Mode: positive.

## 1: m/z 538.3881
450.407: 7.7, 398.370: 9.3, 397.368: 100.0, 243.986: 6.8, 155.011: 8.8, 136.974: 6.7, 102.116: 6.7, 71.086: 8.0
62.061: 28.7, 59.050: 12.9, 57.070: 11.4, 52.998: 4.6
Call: lysophosphatidylethanolamine; LPE 22:0; C27H56NO7P; [M+H]+. Eluted at 8.2 min.
Peak formulas, by exact mass: 450.407 C25H57NO3P+; 397.368 C25H49O3+; 155.011 C3H8O5P+; 71.086 C5H11+; 62.061 C2H8NO+; 59.050 C3H7O+; 57.070 C4H9+

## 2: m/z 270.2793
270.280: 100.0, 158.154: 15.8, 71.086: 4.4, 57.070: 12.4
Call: Likely formula C17H35NO ([M+H]+, ion C17H36NO+). Eluted at 7.9 min.
Peak formulas, by exact mass: 270.280 C17H36NO+ precursor; 158.154 C9H20NO+; 71.086 C5H11+; 57.070 C4H9+
Possible structures for C17H35NO [M+H]+ (probability): N,N-bis(2-ethylhexyl)formamide, CCCCC(CC)CN(C=O)CC(CC)CCCC 0.28; N,N-dioctylformamide, CCCCCCCCN(C=O)CCCCCCCC 0.06; N-octylnonanamide, CCCCCCCCNC(=O)CCCCCCCC 0.04; other 0.62

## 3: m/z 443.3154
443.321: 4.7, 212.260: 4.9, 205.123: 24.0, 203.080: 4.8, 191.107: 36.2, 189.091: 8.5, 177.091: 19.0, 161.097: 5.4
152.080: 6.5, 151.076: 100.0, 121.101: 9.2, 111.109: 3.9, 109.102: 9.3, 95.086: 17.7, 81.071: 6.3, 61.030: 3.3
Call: Ion formula C28H43O4+; adduct and structure open. Class: Prenol lipids. Eluted at 7.6 min.
Peak formulas, by exact mass: 443.321 C28H43O4+ precursor; 205.123 C13H17O2+; 191.107 C12H15O2+; 189.091 C12H13O2+; 177.091 C11H13O2+; 161.097 C11H13O+; 151.076 C9H11O2+; 121.101 C9H13+; 109.102 C8H13+; 95.086 C7H11+; 81.071 C6H9+

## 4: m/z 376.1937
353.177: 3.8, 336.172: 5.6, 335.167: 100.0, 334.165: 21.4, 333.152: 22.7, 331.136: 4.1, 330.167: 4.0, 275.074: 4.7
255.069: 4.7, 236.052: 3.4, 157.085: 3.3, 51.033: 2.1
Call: Not annotated. Eluted at 7.9 min.

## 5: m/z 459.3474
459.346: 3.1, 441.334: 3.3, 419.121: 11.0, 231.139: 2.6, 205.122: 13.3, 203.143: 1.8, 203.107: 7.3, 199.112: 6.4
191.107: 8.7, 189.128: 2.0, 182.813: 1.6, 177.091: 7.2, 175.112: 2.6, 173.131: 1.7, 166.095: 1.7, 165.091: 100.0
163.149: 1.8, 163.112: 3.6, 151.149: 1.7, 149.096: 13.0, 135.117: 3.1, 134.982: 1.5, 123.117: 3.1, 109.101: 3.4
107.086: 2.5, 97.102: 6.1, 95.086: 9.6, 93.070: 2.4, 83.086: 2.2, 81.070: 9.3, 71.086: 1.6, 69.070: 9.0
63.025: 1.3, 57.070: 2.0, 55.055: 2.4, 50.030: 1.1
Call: Ion formula C29H47O4+; adduct and structure open. Eluted at 7.9 min.
Peak formulas, by exact mass: 459.346 C29H47O4+ precursor; 205.122 C13H17O2+; 203.107 C13H15O2+; 199.112 C14H15O+; 191.107 C12H15O2+; 177.091 C11H13O2+; 165.091 C10H13O2+; 149.096 C10H13O+; 97.102 C7H13+; 95.086 C7H11+; 81.070 C6H9+; 69.070 C5H9+

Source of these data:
Organism or sample type: Mus musculus
Mass spectrometer: Q Exactive
Method: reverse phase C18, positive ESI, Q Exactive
Material: colon
Extract: methanol-water (1:1)
Title: ABX 3D Mouse Plates 1-16
Tags: 3DMouse
Accession: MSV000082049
